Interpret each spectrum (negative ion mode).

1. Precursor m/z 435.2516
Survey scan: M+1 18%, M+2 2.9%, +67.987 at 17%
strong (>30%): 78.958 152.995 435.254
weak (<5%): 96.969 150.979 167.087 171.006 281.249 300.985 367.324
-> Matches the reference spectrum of LPA 18:1: C21H41O7P, ion [M-H]-. The chain is known only by its carbons and double bonds. Belongs to lysophosphatidic acid. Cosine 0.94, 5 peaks. Elutes at 605 s. CE 40.
Fragment ions: 78.958 = O3P-; 96.969 = H2O4P-; 152.995 = C3H6O5P-; 171.006 = C3H8O6P-

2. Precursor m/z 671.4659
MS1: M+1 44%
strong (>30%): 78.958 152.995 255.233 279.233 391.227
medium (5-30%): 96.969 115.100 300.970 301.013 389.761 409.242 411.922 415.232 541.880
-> PA 16:0_18:2, C37H69O8P, [M-H]-; phosphatidic acid by its class-specific fragments. Elutes at 654 s. CE 40.
Fragment ions: 78.958 = O3P-; 96.969 = H2O4P-; 152.995 = C3H6O5P-

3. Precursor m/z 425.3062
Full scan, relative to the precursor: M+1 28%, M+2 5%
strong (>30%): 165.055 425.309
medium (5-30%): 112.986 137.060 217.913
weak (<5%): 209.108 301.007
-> Ion C28H41O3-, likely [M-H]- of C28H42O3; structure open. Likely class: Prenol lipids. Confidence 0.92. Elutes at 665 s. CE 40.
Fragment ions: 137.060 = C8H9O2-; 165.055 = C9H9O3-

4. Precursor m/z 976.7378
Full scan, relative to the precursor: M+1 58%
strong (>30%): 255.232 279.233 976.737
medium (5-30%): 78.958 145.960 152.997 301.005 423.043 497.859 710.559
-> Unassigned. Elutes at 689 s. CE 40.

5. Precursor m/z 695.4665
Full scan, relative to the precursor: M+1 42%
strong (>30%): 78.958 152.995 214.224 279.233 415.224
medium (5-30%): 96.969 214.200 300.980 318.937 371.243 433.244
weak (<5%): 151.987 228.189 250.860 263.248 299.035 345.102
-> Fragments are those of a phosphatidic acid. Mass fits PA 18:2_18:2, C39H69O8P, as [M-H]-. Double-bond positions are not determined. Elutes at 672 s. CE 40.
Fragment ions: 78.958 = O3P-; 96.969 = H2O4P-; 152.995 = C3H6O5P-

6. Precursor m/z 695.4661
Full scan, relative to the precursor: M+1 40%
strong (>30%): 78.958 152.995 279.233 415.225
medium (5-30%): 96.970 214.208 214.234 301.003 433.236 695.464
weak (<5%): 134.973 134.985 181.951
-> PA 18:2_18:2, C39H69O8P, [M-H]-; phosphatidic acid by its class-specific fragments. Double-bond positions are not determined. Elutes at 650 s. CE 40.
Fragment ions: 78.958 = O3P-; 96.970 = H2O4P-; 152.995 = C3H6O5P-; 695.464 = precursor

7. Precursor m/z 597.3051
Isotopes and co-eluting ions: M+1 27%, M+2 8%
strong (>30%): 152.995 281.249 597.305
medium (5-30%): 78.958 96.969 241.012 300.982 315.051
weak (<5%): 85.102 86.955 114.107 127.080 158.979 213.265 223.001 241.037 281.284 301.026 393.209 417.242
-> [M-H]- of LPI 18:1, C27H51O12P; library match, given at the level the spectrum supports. The chain is known only by its carbons and double bonds. Class: lysophosphatidylinositol. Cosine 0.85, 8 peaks. Elutes at 602 s. CE 40.
Fragment ions: 78.958 = O3P-; 96.969 = H2O4P-; 152.995 = C3H6O5P-; 597.305 = precursor

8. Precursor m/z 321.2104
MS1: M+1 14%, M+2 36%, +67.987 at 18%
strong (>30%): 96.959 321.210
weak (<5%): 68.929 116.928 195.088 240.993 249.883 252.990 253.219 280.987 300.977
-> Ion C16H33O4S-, likely [M-H]- of C16H34O4S; structure open. Likely class: Organic sulfuric acids and derivatives. Confidence 0.94. Elutes at 623 s. CE 40.
Fragment ions: 96.959 = HO4S-; 321.210 = precursor

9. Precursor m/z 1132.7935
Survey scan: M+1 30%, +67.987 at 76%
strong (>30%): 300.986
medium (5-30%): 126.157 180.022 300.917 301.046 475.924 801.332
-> No confident match or formula. Elutes at 671 s. CE 40.

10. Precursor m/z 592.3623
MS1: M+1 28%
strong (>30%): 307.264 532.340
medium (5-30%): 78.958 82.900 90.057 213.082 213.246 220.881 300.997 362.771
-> [M+HCOO]- of LPC 20:2, C28H54NO7P (rule-based lipid annotation). Double-bond position and branching are not determined. Elutes at 605 s. CE 40.
Fragment ions: 78.958 = O3P-

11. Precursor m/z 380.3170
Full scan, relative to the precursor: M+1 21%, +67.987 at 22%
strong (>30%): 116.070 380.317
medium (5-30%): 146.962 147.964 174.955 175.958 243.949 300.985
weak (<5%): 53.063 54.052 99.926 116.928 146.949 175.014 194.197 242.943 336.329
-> Ion C23H42NO3-, likely [M-H]- of C23H43NO3; structure open. Likely class: Carboxylic acids and derivatives. Confidence 0.94. Elutes at 609 s. CE 40.
Fragment ions: 116.070 = C5H10NO2-; 380.317 = precursor

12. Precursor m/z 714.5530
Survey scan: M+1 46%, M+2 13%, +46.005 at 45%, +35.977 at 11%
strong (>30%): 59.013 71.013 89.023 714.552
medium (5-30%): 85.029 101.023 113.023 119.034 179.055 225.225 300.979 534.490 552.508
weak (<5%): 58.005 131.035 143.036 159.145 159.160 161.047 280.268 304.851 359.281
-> Ion C40H76NO9-, likely [M-H]- of C40H77NO9; structure open. Confidence 0.93. Elutes at 703 s. CE 40.
Fragment ions: 59.013 = C2H3O2-; 71.013 = C3H3O2-; 85.029 = C4H5O2-; 89.023 = C3H5O3-; 101.023 = C4H5O3-; 113.023 = C5H5O3-; 119.034 = C4H7O4-; 179.055 = C6H11O6-; 714.552 = precursor

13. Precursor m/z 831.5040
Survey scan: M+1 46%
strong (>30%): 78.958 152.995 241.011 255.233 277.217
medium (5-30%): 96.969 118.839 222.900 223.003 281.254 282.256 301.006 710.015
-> [M-H]- of PI 16:0_18:3, C43H77O13P (rule-based lipid annotation). Elutes at 631 s. CE 40.
Fragment ions: 78.958 = O3P-; 96.969 = H2O4P-; 152.995 = C3H6O5P-; 241.011 = C6H10O8P-

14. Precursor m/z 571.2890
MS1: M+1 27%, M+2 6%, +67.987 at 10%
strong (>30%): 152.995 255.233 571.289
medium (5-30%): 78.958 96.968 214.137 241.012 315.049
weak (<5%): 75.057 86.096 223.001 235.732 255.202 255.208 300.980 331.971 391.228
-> Level 3: LPI 16:0 | C25H49O12P | [M-H]-. Branching and the place of the chain on the backbone are not determined. Elutes at 586 s. CE 40.
Fragment ions: 78.958 = O3P-; 96.968 = H2O4P-; 152.995 = C3H6O5P-; 571.289 = precursor

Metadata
Species: Triticum aestivum
MS platform: Thermo Q Exactive HF-X Orbitrap
Preparation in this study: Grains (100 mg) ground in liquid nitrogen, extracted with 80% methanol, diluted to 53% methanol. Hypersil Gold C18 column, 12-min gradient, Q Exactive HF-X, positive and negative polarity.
Strain: Zhoumai 22
Method: negative polarity, C18
Material: grain
Extract: 80% methanol
Run details: cultivar: ZM22
Dataset: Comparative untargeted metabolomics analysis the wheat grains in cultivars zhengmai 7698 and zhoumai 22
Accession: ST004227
